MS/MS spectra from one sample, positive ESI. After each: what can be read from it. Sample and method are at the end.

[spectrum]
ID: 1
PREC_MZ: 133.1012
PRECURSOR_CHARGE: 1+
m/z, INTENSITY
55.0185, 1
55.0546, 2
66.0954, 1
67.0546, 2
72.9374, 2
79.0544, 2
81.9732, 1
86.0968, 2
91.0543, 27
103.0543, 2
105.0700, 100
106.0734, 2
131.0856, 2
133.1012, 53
Composition C10H13+; not identified further. (p = 1.00). Retention time: 192 s.
Annotated peaks: m/z 133.1012 precursor | m/z 105.0700 C8H9+ (C2H4 lost) | m/z 91.0543 C7H7+ (C3H6 lost)

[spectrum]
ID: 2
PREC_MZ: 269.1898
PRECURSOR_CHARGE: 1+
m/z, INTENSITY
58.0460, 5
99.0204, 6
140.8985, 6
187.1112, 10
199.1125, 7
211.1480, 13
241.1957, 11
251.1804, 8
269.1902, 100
Composition C19H25O+; not identified further. (p = 0.96). Retention time: 193 s.
Annotated peaks: m/z 269.1902 precursor | m/z 251.1804 C19H23+ (H2O lost) | m/z 241.1957 C18H25+ (CO lost) | m/z 211.1480 C16H19+ (C3H6O lost) | m/z 199.1125 C14H15O+ (C5H10 lost) | m/z 187.1112 C13H15O+ (C6H10 lost)
Chance of each structure for C19H24O [M+H]+: 9% CC1(C)CC(=O)C=C2CCC3C(=C21)C=CC1CCCC13 | 5% CC1CC=C2C3=C(CCC21)C1(C)CCC(O)=CC1=CC3 | 4% CC1Cc2c3c(c4c(c2C1=O)CC(C)(C)C4)CCCC3 | 82% not listed

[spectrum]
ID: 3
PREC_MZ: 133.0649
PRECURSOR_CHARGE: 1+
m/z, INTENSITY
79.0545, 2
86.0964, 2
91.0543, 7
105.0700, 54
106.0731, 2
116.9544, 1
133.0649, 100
Composition C9H9O+; not identified further. (p = 1.00). Retention time: 194 s.
Annotated peaks: m/z 133.0649 precursor | m/z 105.0700 C8H9+ (CO lost) | m/z 91.0543 C7H7+ (C2H2O lost)

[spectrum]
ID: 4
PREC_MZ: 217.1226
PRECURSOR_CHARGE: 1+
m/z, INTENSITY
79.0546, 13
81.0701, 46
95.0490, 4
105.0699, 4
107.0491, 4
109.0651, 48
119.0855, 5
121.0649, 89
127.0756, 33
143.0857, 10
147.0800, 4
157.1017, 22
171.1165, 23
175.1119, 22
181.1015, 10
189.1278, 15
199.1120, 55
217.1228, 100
Composition C14H17O2+; not identified further. (p = 0.99). Retention time: 195 s.
Annotated peaks: m/z 217.1228 precursor | m/z 199.1120 C14H15O+ (H2O lost) | m/z 189.1278 C13H17O+ (CO lost) | m/z 181.1015 C14H13+ (2 H2O lost) | m/z 175.1119 C12H15O+ (C2H2O lost) | m/z 171.1165 C13H15+ (CH2O2 lost) | m/z 157.1017 C12H13+ (C2H4O2 lost) | m/z 147.0800 C10H11O+ (C4H6O lost) | m/z 143.0857 C11H11+ (C3H6O2 lost) | m/z 127.0756 C7H11O2+ (C7H6 lost) | m/z 121.0649 C8H9O+ (C6H8O lost) | m/z 119.0855 C9H11+ (C5H6O2 lost) | m/z 109.0651 C7H9O+ | m/z 107.0491 C7H7O+ | m/z 105.0699 C8H9+ | m/z 95.0490 C6H7O+ | m/z 81.0701 C6H9+ | m/z 79.0546 C6H7+

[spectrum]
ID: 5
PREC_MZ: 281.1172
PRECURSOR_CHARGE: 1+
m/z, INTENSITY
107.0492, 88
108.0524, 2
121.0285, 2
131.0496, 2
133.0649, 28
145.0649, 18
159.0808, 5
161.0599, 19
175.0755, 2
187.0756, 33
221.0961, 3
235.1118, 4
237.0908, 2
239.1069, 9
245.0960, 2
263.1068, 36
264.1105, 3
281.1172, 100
Composition C18H17O3+; not identified further. (p = 1.00). Retention time: 195 s.
Annotated peaks: m/z 281.1172 precursor | m/z 263.1068 C18H15O2+ (H2O lost) | m/z 239.1069 C16H15O2+ (C2H2O lost) | m/z 235.1118 C17H15O+ (CH2O2 lost) | m/z 187.0756 C12H11O2+ (C6H6O lost) | m/z 161.0599 C10H9O2+ | m/z 159.0808 C11H11O+ | m/z 145.0649 C10H9O+ | m/z 133.0649 C9H9O+ | m/z 107.0492 C7H7O+
Chance of each structure: 24% Enterolactone, O=C1OCC(Cc2cccc(O)c2)C1Cc1cccc(O)c1 as [M+H-H2O]+ | 9% O=CC(=Cc1ccc(O)cc1)CC=Cc1ccc(O)cc1 as [M+H]+ | 67% not listed

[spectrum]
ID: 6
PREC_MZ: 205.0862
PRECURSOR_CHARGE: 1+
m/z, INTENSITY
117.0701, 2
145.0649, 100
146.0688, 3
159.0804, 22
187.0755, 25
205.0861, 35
Composition C12H13O3+; not identified further. (p = 1.00). Retention time: 197 s.
Annotated peaks: m/z 205.0861 precursor | m/z 187.0755 C12H11O2+ (H2O lost) | m/z 159.0804 C11H11O+ (CH2O2 lost) | m/z 145.0649 C10H9O+ (C2H4O2 lost)

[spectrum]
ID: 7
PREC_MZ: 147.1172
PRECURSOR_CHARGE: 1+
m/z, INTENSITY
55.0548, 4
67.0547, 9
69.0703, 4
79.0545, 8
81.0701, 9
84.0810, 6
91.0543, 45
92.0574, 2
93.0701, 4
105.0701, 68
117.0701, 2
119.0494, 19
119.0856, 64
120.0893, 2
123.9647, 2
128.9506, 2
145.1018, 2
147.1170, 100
Composition C11H15+; not identified further. (p = 1.00). Retention time: 201 s.
Annotated peaks: m/z 147.1170 precursor | m/z 119.0856 C9H11+ (C2H4 lost) | m/z 105.0701 C8H9+ (C3H6 lost) | m/z 93.0701 C7H9+ (C4H6 lost) | m/z 91.0543 C7H7+ (C4H8 lost) | m/z 81.0701 C6H9+ (C5H6 lost) | m/z 79.0545 C6H7+ (C5H8 lost) | m/z 69.0703 C5H9+ (C6H6 lost) | m/z 67.0547 C5H7+ (C6H8 lost) | m/z 55.0548 C4H7+ (C7H8 lost)

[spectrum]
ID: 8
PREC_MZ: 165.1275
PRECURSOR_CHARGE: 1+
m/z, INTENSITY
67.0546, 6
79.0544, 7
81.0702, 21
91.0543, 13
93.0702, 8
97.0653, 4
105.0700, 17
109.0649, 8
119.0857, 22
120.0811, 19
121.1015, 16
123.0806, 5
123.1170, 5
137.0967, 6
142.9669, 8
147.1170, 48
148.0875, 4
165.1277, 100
The ion is best explained as C11H17O+. Retention time: 202 s.
Annotated peaks: m/z 165.1277 precursor | m/z 147.1170 C11H15+ (H2O lost) | m/z 137.0967 C9H13O+ (C2H4 lost) | m/z 123.1170 C9H15+ (C2H2O lost) | m/z 123.0806 C8H11O+ (C3H6 lost) | m/z 121.1015 C9H13+ (C2H4O lost) | m/z 119.0857 C9H11+ (C2H6O lost) | m/z 109.0649 C7H9O+ (C4H8 lost) | m/z 105.0700 C8H9+ (C3H8O lost) | m/z 97.0653 C6H9O+ (C5H8 lost) | m/z 93.0702 C7H9+ (C4H8O lost) | m/z 91.0543 C7H7+ (C4H10O lost) | m/z 81.0702 C6H9+ (C5H8O lost) | m/z 79.0544 C6H7+ (C5H10O lost) | m/z 67.0546 C5H7+ (C6H10O lost)

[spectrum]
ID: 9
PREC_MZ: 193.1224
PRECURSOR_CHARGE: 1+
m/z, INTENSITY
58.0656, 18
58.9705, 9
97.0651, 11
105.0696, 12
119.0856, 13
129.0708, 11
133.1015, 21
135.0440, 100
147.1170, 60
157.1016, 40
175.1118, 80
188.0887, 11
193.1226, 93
Composition C12H17O2+; not identified further. (p = 1.00). Retention time: 203 s.
Annotated peaks: m/z 193.1226 precursor | m/z 175.1118 C12H15O+ (H2O lost) | m/z 157.1016 C12H13+ (2 H2O lost) | m/z 147.1170 C11H15+ (CH2O2 lost) | m/z 135.0440 C8H7O2+ (C4H10 lost) | m/z 133.1015 C10H13+ (C2H4O2 lost) | m/z 129.0708 C10H9+ (C2H8O2 lost) | m/z 119.0856 C9H11+ (C3H6O2 lost) | m/z 105.0696 C8H9+ (C4H8O2 lost) | m/z 97.0651 C6H9O+ (C6H8O lost)

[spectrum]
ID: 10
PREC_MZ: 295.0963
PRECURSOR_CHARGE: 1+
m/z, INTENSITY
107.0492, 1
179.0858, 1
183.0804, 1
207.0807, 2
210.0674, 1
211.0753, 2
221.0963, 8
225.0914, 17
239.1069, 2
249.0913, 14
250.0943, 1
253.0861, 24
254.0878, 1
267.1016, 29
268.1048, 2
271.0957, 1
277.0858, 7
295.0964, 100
Composition C18H15O4+; not identified further. (p = 1.00). Retention time: 204 s.
Annotated peaks: m/z 295.0964 precursor | m/z 277.0858 C18H13O3+ (H2O lost) | m/z 267.1016 C17H15O3+ (CO lost) | m/z 253.0861 C16H13O3+ (C2H2O lost) | m/z 249.0913 C17H13O2+ (CH2O2 lost) | m/z 239.1069 C16H15O2+ (C2O2 lost) | m/z 225.0914 C15H13O2+ (C3H2O2 lost) | m/z 221.0963 C16H13O+ (C2H2O3 lost) | m/z 211.0753 C14H11O2+ (C4H4O2 lost) | m/z 207.0807 C15H11O+ (C3H4O3 lost) | m/z 107.0492 C7H7O+

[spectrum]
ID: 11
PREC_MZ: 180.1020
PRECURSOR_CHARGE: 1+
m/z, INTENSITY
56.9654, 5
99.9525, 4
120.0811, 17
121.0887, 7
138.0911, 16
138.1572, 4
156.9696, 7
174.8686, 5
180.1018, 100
Ion C10H14NO2+, likely [M+H]+ of C10H13NO2; structure open. (p = 0.90). Retention time: 208 s.
Annotated peaks: m/z 180.1018 precursor | m/z 138.0911 C8H12NO+ (C2H2O lost) | m/z 121.0887 C8H11N+• | m/z 120.0811 C8H10N+ (C2H4O2 lost)
Chance of each structure for C10H13NO2 [M+H]+: 14% C=CCC1C(CO)=CN2C(=O)CC12 | 86% not listed

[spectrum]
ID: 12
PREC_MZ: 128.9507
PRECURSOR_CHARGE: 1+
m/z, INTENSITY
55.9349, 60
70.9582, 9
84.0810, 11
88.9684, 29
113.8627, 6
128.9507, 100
No annotation. Retention time: 211 s.

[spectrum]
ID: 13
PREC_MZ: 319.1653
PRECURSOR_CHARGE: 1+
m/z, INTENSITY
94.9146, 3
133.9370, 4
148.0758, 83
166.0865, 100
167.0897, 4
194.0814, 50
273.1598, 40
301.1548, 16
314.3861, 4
Ion C17H23N2O4+, likely [M+H]+ of C17H22N2O4; structure open. (p = 0.95). Retention time: 211 s.
Annotated peaks: m/z 301.1548 C17H21N2O3+ (H2O lost) | m/z 273.1598 C16H21N2O2+ (CH2O2 lost) | m/z 194.0814 C10H12NO3+ | m/z 166.0865 C9H12NO2+ | m/z 148.0758 C9H10NO+

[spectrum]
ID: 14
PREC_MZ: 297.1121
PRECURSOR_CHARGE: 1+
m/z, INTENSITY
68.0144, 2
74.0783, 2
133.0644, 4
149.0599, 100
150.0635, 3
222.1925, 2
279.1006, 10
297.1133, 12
Composition C18H17O4+; not identified further. (p = 1.00). Retention time: 215 s.
Annotated peaks: m/z 297.1133 precursor | m/z 149.0599 C9H9O2+ | m/z 133.0644 C9H9O+

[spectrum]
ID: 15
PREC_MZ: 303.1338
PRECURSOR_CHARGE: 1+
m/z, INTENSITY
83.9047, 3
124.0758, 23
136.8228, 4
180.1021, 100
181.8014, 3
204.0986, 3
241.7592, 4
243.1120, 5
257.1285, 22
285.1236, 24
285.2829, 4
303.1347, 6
Ion C16H19N2O4+, likely [M+H]+ of C16H18N2O4; structure open. (p = 0.90). Retention time: 217 s.
Annotated peaks: m/z 303.1347 precursor | m/z 285.1236 C16H17N2O3+ (H2O lost) | m/z 257.1285 C15H17N2O2+ (CH2O2 lost) | m/z 180.1021 C10H14NO2+ | m/z 124.0758 C7H10NO+
Chance of each structure for C16H18N2O4 [M+H]+: 17% C=CC1=C(C)C(=CC2=C(C)C(CCC(=O)O)C(=O)N2)NC1=O | 83% not listed

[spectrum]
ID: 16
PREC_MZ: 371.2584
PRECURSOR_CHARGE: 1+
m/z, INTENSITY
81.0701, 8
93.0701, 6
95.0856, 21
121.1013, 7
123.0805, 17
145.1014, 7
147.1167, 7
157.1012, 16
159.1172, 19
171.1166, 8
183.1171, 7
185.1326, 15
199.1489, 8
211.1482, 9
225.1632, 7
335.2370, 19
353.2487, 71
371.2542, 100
Unknown. Retention time: 219 s.

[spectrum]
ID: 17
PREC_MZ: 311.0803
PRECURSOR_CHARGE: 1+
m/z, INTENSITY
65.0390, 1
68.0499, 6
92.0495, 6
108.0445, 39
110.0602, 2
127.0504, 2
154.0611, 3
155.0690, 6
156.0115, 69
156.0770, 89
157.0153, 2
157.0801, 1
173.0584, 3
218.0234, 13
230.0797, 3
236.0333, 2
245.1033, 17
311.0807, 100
[M+H]+, C12H14N4O4S, COc1cc(NS(=O)(=O)c2ccc(N)cc2)nc(OC)n1, Sulfadimethoxine [level 2] Could also be Sulfadoxine (COc1ncnc(NS(=O)(=O)c2ccc(N)cc2)c1OC). Retention time: 219 s.
Annotated peaks: m/z 311.0807 precursor | m/z 245.1033 C12H13N4O2+ (H2O2S lost) | m/z 218.0234 C6H8N3O4S+ (C6H7N lost) | m/z 156.0770 C6H10N3O2+ | m/z 156.0115 C6H6NO2S+ | m/z 154.0611 C6H8N3O2+ | m/z 127.0504 C5H7N2O2+ | m/z 110.0602 C6H8NO+ | m/z 108.0445 C6H6NO+ | m/z 92.0495 C6H6N+ | m/z 65.0390 C5H5+

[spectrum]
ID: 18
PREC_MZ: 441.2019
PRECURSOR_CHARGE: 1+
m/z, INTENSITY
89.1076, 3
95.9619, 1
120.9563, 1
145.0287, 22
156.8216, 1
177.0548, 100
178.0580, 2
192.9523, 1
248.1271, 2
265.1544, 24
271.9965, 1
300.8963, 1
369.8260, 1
Level 3: C24H28N2O6 | [M+H]+ | Diferuloyl putrescine or isomer | COc1cc(C=CC(=O)NCCCCNC(=O)C=Cc2ccc(O)c(OC)c2)ccc1O. Retention time: 222 s.
Annotated peaks: m/z 265.1544 C14H21N2O3+ | m/z 177.0548 C10H9O3+ | m/z 145.0287 C9H5O2+

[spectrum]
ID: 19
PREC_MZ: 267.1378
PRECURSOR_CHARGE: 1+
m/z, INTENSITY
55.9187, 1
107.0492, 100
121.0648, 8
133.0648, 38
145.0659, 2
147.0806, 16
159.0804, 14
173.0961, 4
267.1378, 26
Composition C18H19O2+; not identified further. (p = 1.00). Retention time: 223 s.
Annotated peaks: m/z 267.1378 precursor | m/z 173.0961 C12H13O+ (C6H6O lost) | m/z 159.0804 C11H11O+ | m/z 147.0806 C10H11O+ | m/z 133.0648 C9H9O+ | m/z 121.0648 C8H9O+ | m/z 107.0492 C7H7O+

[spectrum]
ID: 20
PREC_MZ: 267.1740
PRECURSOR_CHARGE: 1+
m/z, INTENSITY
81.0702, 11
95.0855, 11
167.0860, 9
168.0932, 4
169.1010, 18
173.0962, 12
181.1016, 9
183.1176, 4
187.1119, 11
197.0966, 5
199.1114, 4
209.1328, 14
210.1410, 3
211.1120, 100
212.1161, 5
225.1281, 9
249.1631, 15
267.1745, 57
Composition C19H23O+; not identified further. (p = 0.99). Retention time: 229 s.
Annotated peaks: m/z 267.1745 precursor | m/z 249.1631 C19H21+ (H2O lost) | m/z 225.1281 C16H17O+ (C3H6 lost) | m/z 211.1120 C15H15O+ (C4H8 lost) | m/z 209.1328 C16H17+ (C3H6O lost) | m/z 197.0966 C14H13O+ (C5H10 lost) | m/z 187.1119 C13H15O+ (C6H8 lost) | m/z 181.1016 C14H13+ (C5H10O lost) | m/z 173.0962 C12H13O+ (C7H10 lost) | m/z 169.1010 C13H13+ (C6H10O lost) | m/z 167.0860 C13H11+ | m/z 95.0855 C7H11+ | m/z 81.0702 C6H9+

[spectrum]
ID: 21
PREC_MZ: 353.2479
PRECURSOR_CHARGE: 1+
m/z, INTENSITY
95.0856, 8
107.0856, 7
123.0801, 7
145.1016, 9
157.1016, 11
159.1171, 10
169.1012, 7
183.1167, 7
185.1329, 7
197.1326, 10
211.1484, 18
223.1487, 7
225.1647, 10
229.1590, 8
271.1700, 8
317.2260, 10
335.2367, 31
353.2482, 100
Composition C24H33O2+; not identified further. Class: Steroids and steroid derivatives. (p = 0.99). Retention time: 246 s.
Annotated peaks: m/z 353.2482 precursor | m/z 335.2367 C24H31O+ (H2O lost) | m/z 317.2260 C24H29+ (2 H2O lost) | m/z 271.1700 C18H23O2+ (C6H10 lost) | m/z 229.1590 C16H21O+ | m/z 225.1647 C17H21+ | m/z 223.1487 C17H19+ | m/z 211.1484 C16H19+ | m/z 197.1326 C15H17+ | m/z 185.1329 C14H17+ | m/z 183.1167 C14H15+ | m/z 169.1012 C13H13+ | m/z 159.1171 C12H15+ | m/z 157.1016 C12H13+ | m/z 145.1016 C11H13+ | m/z 123.0801 C8H11O+ | m/z 107.0856 C8H11+ | m/z 95.0856 C7H11+

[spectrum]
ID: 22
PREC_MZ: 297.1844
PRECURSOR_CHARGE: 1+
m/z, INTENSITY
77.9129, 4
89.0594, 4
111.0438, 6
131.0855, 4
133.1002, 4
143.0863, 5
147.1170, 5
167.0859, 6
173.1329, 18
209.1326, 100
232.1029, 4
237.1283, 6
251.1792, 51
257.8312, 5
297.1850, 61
Composition C20H25O2+; not identified further. (p = 0.98). Retention time: 247 s.
Annotated peaks: m/z 297.1850 precursor | m/z 251.1792 C19H23+ (CH2O2 lost) | m/z 237.1283 C17H17O+ (C3H8O lost) | m/z 209.1326 C16H17+ (C4H8O2 lost) | m/z 173.1329 C13H17+ | m/z 167.0859 C13H11+ | m/z 147.1170 C11H15+ | m/z 143.0863 C11H11+ | m/z 111.0438 C6H7O2+

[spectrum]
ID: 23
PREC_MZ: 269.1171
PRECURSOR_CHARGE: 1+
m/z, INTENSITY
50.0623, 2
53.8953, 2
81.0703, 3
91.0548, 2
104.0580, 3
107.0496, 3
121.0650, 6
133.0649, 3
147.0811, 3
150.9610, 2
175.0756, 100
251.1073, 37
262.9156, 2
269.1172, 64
Composition C17H17O3+; not identified further. (p = 1.00). Retention time: 247 s.
Annotated peaks: m/z 269.1172 precursor | m/z 251.1073 C17H15O2+ (H2O lost) | m/z 175.0756 C11H11O2+ (C6H6O lost) | m/z 121.0650 C8H9O+

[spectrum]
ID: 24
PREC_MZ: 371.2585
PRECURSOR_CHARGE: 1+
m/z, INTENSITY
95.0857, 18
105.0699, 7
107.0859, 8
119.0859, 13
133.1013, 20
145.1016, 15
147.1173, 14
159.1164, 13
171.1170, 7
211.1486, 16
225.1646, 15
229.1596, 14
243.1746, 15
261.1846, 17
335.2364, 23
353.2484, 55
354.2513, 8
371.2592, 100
Composition C24H35O3+; not identified further. May be an in-source fragment. (p = 1.00). Retention time: 250 s.
Annotated peaks: m/z 371.2592 precursor | m/z 353.2484 C24H33O2+ (H2O lost) | m/z 335.2364 C24H31O+ (2 H2O lost) | m/z 261.1846 C17H25O2+ | m/z 243.1746 C17H23O+ | m/z 229.1596 C16H21O+ | m/z 225.1646 C17H21+ | m/z 211.1486 C16H19+ | m/z 171.1170 C13H15+ | m/z 159.1164 C12H15+ | m/z 147.1173 C11H15+ | m/z 145.1016 C11H13+ | m/z 133.1013 C10H13+ | m/z 119.0859 C9H11+ | m/z 107.0859 C8H11+ | m/z 105.0699 C8H9+ | m/z 95.0857 C7H11+

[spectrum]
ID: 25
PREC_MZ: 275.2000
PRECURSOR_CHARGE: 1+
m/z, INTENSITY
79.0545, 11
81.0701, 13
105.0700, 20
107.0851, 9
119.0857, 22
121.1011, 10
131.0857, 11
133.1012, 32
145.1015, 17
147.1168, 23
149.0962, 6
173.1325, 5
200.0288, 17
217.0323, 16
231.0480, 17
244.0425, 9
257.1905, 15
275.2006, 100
Composition C18H27O2+; not identified further. (p = 1.00). Retention time: 252 s.
Annotated peaks: m/z 275.2006 precursor | m/z 257.1905 C18H25O+ (H2O lost) | m/z 173.1325 C13H17+ | m/z 149.0962 C10H13O+ | m/z 147.1168 C11H15+ | m/z 145.1015 C11H13+ | m/z 133.1012 C10H13+ | m/z 131.0857 C10H11+ | m/z 121.1011 C9H13+ | m/z 119.0857 C9H11+ | m/z 107.0851 C8H11+ | m/z 105.0700 C8H9+ | m/z 81.0701 C6H9+ | m/z 79.0545 C6H7+

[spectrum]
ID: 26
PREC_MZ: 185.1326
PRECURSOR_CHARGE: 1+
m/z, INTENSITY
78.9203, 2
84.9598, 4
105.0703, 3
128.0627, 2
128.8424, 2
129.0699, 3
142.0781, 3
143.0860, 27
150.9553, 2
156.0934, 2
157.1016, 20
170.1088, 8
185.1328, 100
Composition C14H17+; not identified further. (p = 1.00). Retention time: 254 s.
Annotated peaks: m/z 185.1328 precursor | m/z 170.1088 C13H14+• | m/z 157.1016 C12H13+ (C2H4 lost) | m/z 143.0860 C11H11+ (C3H6 lost) | m/z 142.0781 C11H10+• | m/z 129.0699 C10H9+ (C4H8 lost) | m/z 105.0703 C8H9+ (C6H8 lost)

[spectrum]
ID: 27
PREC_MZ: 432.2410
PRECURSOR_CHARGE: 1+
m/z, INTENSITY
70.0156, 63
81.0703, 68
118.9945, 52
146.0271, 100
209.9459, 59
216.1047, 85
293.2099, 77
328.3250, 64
No annotation. Retention time: 255 s.

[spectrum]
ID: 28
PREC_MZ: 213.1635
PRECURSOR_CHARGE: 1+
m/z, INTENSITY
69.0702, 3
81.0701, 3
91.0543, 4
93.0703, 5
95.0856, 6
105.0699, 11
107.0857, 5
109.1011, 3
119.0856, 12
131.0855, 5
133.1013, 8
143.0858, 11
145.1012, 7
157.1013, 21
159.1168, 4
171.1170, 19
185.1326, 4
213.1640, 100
Composition C16H21+; not identified further. (p = 1.00). Retention time: 255 s.
Annotated peaks: m/z 213.1640 precursor | m/z 185.1326 C14H17+ (C2H4 lost) | m/z 171.1170 C13H15+ (C3H6 lost) | m/z 159.1168 C12H15+ (C4H6 lost) | m/z 157.1013 C12H13+ (C4H8 lost) | m/z 145.1012 C11H13+ (C5H8 lost) | m/z 143.0858 C11H11+ (C5H10 lost) | m/z 133.1013 C10H13+ (C6H8 lost) | m/z 131.0855 C10H11+ (C6H10 lost) | m/z 119.0856 C9H11+ (C7H10 lost) | m/z 109.1011 C8H13+ | m/z 107.0857 C8H11+ | m/z 105.0699 C8H9+ | m/z 95.0856 C7H11+ | m/z 93.0703 C7H9+ | m/z 91.0543 C7H7+ | m/z 81.0701 C6H9+ | m/z 69.0702 C5H9+

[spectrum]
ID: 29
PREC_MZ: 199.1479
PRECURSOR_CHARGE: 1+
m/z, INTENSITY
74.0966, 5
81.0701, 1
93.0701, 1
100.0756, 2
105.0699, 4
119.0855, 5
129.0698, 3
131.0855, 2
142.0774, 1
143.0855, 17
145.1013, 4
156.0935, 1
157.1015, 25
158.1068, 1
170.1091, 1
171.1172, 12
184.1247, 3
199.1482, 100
Composition C15H19+; not identified further. (p = 1.00). Retention time: 256 s.
Annotated peaks: m/z 199.1482 precursor | m/z 184.1247 C14H16+• | m/z 171.1172 C13H15+ (C2H4 lost) | m/z 157.1015 C12H13+ (C3H6 lost) | m/z 145.1013 C11H13+ (C4H6 lost) | m/z 143.0855 C11H11+ (C4H8 lost) | m/z 131.0855 C10H11+ (C5H8 lost) | m/z 129.0698 C10H9+ (C5H10 lost) | m/z 119.0855 C9H11+ (C6H8 lost) | m/z 105.0699 C8H9+ (C7H10 lost) | m/z 81.0701 C6H9+

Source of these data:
Organism or sample type: Mus musculus
Mass spectrometer: Q Exactive
Time: day 62
Method: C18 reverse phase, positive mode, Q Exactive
Latitude and longitude as deposited: 40.10 N, 107.25 W
Treatment: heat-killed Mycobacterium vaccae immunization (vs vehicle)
Material: feces
Strain: C57BL/6N
Setting: chronic disruption of rhythms
Social defeat: SHC
Dataset: ONR Primary - Stool
